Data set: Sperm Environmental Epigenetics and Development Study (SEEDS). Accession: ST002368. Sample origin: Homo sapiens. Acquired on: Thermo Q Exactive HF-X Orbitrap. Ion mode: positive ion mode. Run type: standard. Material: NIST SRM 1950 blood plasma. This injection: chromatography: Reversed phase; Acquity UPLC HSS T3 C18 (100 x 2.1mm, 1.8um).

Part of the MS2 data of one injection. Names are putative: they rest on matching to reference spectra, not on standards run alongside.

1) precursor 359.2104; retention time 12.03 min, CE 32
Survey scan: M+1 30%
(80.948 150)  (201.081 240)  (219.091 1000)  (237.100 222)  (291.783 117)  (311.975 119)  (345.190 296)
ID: Unassigned.

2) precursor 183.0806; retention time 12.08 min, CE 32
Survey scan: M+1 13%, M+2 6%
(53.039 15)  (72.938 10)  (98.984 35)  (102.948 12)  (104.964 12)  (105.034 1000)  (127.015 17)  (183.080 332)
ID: The ion is C13H11O+. Class: Benzene and substituted derivatives.
Assigned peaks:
183.080 = precursor
105.034 = C7H5O+

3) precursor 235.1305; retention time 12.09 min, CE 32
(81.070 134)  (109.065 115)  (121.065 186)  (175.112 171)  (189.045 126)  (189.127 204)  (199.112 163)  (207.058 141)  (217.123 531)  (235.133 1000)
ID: The ion is C14H19O3+.
Assigned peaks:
235.133 = precursor
217.123 = C14H17O2+
199.112 = C14H15O+
189.127 = C13H17O+
175.112 = C12H15O+
121.065 = C8H9O+
109.065 = C7H9O+
81.070 = C6H9+

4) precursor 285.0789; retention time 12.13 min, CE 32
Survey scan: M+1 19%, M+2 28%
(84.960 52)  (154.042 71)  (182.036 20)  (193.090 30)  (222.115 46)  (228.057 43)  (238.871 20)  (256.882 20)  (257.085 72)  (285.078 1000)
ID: C16H14ClN2O+; most likely C16H13ClN2O as [M+H]+. No structure assigned. Class: Benzodiazepines.
Assigned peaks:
285.078 = precursor
257.085 = C15H14ClN2+
228.057 = C14H11ClN+
222.115 = C15H14N2+•
182.036 = C9H9ClNO+
154.042 = C8H9ClN+

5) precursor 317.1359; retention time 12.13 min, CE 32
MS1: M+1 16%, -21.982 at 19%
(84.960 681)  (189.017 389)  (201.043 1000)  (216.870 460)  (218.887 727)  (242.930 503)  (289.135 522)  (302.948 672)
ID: Not annotated.

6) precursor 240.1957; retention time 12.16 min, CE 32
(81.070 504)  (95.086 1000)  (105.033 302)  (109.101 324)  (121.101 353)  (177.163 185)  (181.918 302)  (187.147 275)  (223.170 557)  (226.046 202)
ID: The ion is C14H26NO2+.
Assigned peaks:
223.170 = C14H23O2+
187.147 = C14H19+
177.163 = C13H21+
121.101 = C9H13+
109.101 = C8H13+
105.033 = C7H5O+
95.086 = C7H11+
81.070 = C6H9+

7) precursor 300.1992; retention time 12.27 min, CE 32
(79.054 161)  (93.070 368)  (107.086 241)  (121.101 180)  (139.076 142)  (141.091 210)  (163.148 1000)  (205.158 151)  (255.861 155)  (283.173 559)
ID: The ion is C16H30NO2S+.
Assigned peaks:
283.173 = C16H27O2S+
205.158 = C14H21O+
163.148 = C12H19+
141.091 = C8H13O2+
139.076 = C8H11O2+
121.101 = C9H13+
107.086 = C8H11+
93.070 = C7H9+
79.054 = C6H7+

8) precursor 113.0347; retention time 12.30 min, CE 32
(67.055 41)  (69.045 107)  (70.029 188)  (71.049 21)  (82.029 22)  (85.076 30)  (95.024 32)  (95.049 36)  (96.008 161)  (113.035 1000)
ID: Tentative: Uracil (C4H4N2O2, [M+H]+), O=c1cc[nH]c(=O)[nH]1, or a close isomer. (Organoheterocyclic compounds / Diazines).
Assigned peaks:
113.035 = precursor
96.008 = C4H2NO2+
95.024 = C4H3N2O+
70.029 = C3H4NO+
69.045 = C3H5N2+

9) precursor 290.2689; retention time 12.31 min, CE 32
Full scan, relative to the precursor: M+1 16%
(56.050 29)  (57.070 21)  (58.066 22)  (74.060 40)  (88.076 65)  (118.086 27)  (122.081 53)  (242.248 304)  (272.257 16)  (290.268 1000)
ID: The ion is C16H36NO3+. Class: Organonitrogen compounds.
Assigned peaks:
290.268 = precursor
242.248 = C15H32NO+
122.081 = C4H12NO3+
118.086 = C5H12NO2+
88.076 = C4H10NO+
74.060 = C3H8NO+
58.066 = C3H8N+
57.070 = C4H9+
56.050 = C3H6N+

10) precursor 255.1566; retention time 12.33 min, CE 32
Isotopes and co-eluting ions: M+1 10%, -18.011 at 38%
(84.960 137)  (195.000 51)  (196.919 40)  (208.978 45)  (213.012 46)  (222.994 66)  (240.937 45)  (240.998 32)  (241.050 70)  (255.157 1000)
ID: No annotation.

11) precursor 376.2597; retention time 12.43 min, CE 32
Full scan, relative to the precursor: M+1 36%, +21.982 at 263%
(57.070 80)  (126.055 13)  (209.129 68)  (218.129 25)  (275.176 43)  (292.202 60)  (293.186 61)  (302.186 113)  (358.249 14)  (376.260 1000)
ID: The ion is C21H34N3O3+. Class: Benzene and substituted derivatives.
Assigned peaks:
376.260 = precursor
358.249 = C21H32N3O2+
302.186 = C17H24N3O2+
293.186 = C16H25N2O3+
292.202 = C16H26N3O2+
275.176 = C16H23N2O2+
218.129 = C12H16N3O+
209.129 = C11H17N2O2+
126.055 = C6H8NO2+
57.070 = C4H9+

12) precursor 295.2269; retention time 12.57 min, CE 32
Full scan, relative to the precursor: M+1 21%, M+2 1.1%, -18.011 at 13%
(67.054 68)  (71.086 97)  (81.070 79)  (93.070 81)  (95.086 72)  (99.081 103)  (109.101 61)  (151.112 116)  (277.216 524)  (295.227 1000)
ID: The ion is C18H31O3+. Class: Fatty Acyls.
Assigned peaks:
295.227 = precursor
277.216 = C18H29O2+
151.112 = C10H15O+
109.101 = C8H13+
99.081 = C6H11O+
95.086 = C7H11+
93.070 = C7H9+
81.070 = C6H9+
71.086 = C5H11+
67.054 = C5H7+

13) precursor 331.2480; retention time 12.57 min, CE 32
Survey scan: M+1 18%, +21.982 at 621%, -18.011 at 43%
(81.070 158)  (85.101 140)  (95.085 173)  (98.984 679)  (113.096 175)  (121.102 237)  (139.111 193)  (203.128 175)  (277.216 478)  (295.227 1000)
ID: C18H35O5+; most likely C18H34O5 as [M+H]+. No structure assigned.
Assigned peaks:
295.227 = C18H31O3+
277.216 = C18H29O2+
203.128 = C10H19O4+
139.111 = C9H15O+
121.102 = C9H13+
113.096 = C7H13O+
95.085 = C7H11+
85.101 = C6H13+
81.070 = C6H9+

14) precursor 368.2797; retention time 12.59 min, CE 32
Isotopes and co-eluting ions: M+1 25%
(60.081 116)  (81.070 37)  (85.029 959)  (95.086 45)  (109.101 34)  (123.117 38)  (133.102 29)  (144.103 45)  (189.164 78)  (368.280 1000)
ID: acylcarnitine; CAR 14:2; C21H37NO4; [M+H]+. Double-bond position and branching are not determined.
Assigned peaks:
368.280 = precursor
189.164 = C14H21+
144.103 = C7H14NO2+
95.086 = C7H11+
85.029 = C4H5O2+
60.081 = C3H10N+

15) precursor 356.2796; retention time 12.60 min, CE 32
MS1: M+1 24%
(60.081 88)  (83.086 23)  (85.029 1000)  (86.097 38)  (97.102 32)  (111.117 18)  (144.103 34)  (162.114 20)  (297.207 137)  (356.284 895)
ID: acylcarnitine; CAR 13:1; C20H37NO4; [M+H]+. The chain is known only by its carbons and double bonds.
Assigned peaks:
356.284 = precursor
297.207 = C17H29O4+
85.029 = C4H5O2+
60.081 = C3H10N+

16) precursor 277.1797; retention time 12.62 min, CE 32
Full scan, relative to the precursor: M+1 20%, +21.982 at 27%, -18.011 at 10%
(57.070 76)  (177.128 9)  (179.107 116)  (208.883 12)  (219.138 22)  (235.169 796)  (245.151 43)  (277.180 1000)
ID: The ion is C17H25O3+.
Assigned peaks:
277.180 = precursor
235.169 = C15H23O2+
179.107 = C11H15O2+
57.070 = C4H9+

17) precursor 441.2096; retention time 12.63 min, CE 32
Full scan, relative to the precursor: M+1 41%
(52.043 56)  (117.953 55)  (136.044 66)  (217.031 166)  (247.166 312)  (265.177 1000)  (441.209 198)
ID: C20H34NaO9+; most likely C20H34O9 as [M+Na]+. No structure assigned.
Assigned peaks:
441.209 = precursor
265.177 = C14H26NaO3+
217.031 = C6H10NaO7+

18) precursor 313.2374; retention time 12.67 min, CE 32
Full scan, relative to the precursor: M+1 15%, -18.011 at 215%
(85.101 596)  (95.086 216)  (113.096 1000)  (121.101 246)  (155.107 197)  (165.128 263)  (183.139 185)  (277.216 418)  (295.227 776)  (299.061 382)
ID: The ion is C18H33O4+.
Assigned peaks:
295.227 = C18H31O3+
277.216 = C18H29O2+
165.128 = C11H17O+
155.107 = C9H15O2+
121.101 = C9H13+
113.096 = C7H13O+
95.086 = C7H11+
85.101 = C6H13+

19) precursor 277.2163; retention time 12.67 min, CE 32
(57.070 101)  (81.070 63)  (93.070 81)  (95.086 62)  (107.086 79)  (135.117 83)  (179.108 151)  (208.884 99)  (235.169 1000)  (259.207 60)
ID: The ion is C18H29O2+.
Assigned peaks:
259.207 = C18H27O+
235.169 = C15H23O2+
179.108 = C11H15O2+
135.117 = C10H15+
107.086 = C8H11+
95.086 = C7H11+
93.070 = C7H9+
81.070 = C6H9+
57.070 = C4H9+

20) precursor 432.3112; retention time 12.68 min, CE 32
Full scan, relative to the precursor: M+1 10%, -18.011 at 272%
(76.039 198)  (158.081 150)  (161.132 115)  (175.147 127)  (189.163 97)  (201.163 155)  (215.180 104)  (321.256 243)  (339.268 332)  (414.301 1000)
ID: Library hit: Glycoursodeoxycholic acid; C26H43NO5; [M+H-H2O]+; CC(CCC(=O)NCC(=O)O)C1CCC2C3C(O)CC4CC(O)CCC4(C)C3CCC12C. Compound class: Lipids and lipid-like molecules / Steroids and steroid derivatives.
Assigned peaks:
414.301 = C26H40NO3+
339.268 = C24H35O+
215.180 = C16H23+
161.132 = C12H17+
158.081 = C7H12NO3+ from *C(C)CCC(=O)NCC(=O)O
76.039 = C2H6NO2+

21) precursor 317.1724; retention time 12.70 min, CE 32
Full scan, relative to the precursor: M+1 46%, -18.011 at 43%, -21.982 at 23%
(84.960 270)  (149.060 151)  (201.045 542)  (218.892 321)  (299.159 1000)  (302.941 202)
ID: Unknown.

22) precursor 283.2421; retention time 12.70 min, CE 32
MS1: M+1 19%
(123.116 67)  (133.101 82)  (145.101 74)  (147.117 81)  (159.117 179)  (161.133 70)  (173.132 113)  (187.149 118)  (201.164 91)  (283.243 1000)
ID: The ion is C21H31+.
Assigned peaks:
283.243 = precursor
201.164 = C15H21+
187.149 = C14H19+
173.132 = C13H17+
161.133 = C12H17+
159.117 = C12H15+
147.117 = C11H15+
145.101 = C11H13+
133.101 = C10H13+
123.116 = C9H15+

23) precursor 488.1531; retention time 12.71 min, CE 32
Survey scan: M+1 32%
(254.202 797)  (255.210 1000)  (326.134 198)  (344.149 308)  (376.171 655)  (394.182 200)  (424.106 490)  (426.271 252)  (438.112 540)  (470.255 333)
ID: Not annotated.

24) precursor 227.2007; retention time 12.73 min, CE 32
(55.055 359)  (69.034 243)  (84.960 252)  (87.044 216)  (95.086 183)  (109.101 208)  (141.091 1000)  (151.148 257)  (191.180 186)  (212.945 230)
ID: C14H27O2+; most likely C14H26O2 as [M+H]+. No structure assigned.
Assigned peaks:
191.180 = C14H23+
151.148 = C11H19+
141.091 = C8H13O2+
109.101 = C8H13+
95.086 = C7H11+
87.044 = C4H7O2+
69.034 = C4H5O+
55.055 = C4H7+

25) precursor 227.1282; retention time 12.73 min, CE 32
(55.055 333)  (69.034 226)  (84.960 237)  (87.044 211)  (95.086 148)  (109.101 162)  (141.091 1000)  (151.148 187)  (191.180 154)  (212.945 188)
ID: C12H19O4+; most likely C12H18O4 as [M+H]+. No structure assigned.
Structure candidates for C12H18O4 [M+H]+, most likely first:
1,3-Butyleneglycol dimethacrylate, C=C(C)C(=O)OCCC(C)OC(=O)C(=C)C, p=0.34
Butane-1,4-diyl bis(2-methylprop-2-enoate), C=C(C)C(=O)OCCCCOC(=O)C(=C)C, p=0.27
4-but-3-enoyloxybutyl but-3-enoate, C=CCC(=O)OCCCCOC(=O)CC=C, p=0.06
[3-[(E)-but-2-enoyl]oxy-2-methylpropyl] (E)-but-2-enoate, CC=CC(=O)OCC(C)COC(=O)C=CC, p=0.05
none of these, p=0.28
Assigned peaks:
141.091 = C8H13O2+
109.101 = C8H13+
95.086 = C7H11+
87.044 = C4H7O2+
69.034 = C4H5O+
55.055 = C4H7+

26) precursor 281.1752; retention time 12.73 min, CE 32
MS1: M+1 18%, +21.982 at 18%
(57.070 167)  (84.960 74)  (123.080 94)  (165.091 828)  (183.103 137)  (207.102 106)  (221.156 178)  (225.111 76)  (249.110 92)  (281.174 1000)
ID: The ion is C16H25O4+.
Assigned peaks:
281.174 = precursor
207.102 = C12H15O3+
183.103 = C10H15O3+
165.091 = C10H13O2+
123.080 = C8H11O+
57.070 = C4H9+

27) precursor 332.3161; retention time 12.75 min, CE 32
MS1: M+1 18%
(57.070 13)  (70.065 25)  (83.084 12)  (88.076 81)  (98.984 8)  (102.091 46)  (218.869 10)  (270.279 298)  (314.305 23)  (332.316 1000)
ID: The ion is C19H42NO3+. Class: Organonitrogen compounds.
Assigned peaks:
332.316 = precursor
314.305 = C19H40NO2+
270.279 = C17H36NO+
102.091 = C5H12NO+
88.076 = C4H10NO+
70.065 = C4H8N+
57.070 = C4H9+

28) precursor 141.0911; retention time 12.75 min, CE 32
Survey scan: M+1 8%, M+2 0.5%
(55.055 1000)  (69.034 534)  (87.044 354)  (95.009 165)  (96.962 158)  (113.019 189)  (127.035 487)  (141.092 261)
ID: The ion is C8H13O2+.
Assigned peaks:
141.092 = precursor
87.044 = C4H7O2+
69.034 = C4H5O+
55.055 = C4H7+

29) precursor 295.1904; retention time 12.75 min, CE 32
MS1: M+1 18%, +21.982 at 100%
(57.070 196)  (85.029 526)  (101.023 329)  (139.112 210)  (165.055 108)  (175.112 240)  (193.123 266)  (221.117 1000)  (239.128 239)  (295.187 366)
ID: C17H27O4+; most likely C17H26O4 as [M+H]+. No structure assigned.
Assigned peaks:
239.128 = C13H19O4+
221.117 = C13H17O3+
193.123 = C12H17O2+
175.112 = C12H15O+
165.055 = C9H9O3+
139.112 = C9H15O+
101.023 = C4H5O3+
85.029 = C4H5O2+
57.070 = C4H9+

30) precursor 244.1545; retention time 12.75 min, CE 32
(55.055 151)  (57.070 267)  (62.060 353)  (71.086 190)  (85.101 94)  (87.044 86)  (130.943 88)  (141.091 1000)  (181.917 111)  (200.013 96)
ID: The ion is C12H22NO4+.
Assigned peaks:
141.091 = C8H13O2+
87.044 = C4H7O2+
85.101 = C6H13+
71.086 = C5H11+
57.070 = C4H9+
55.055 = C4H7+
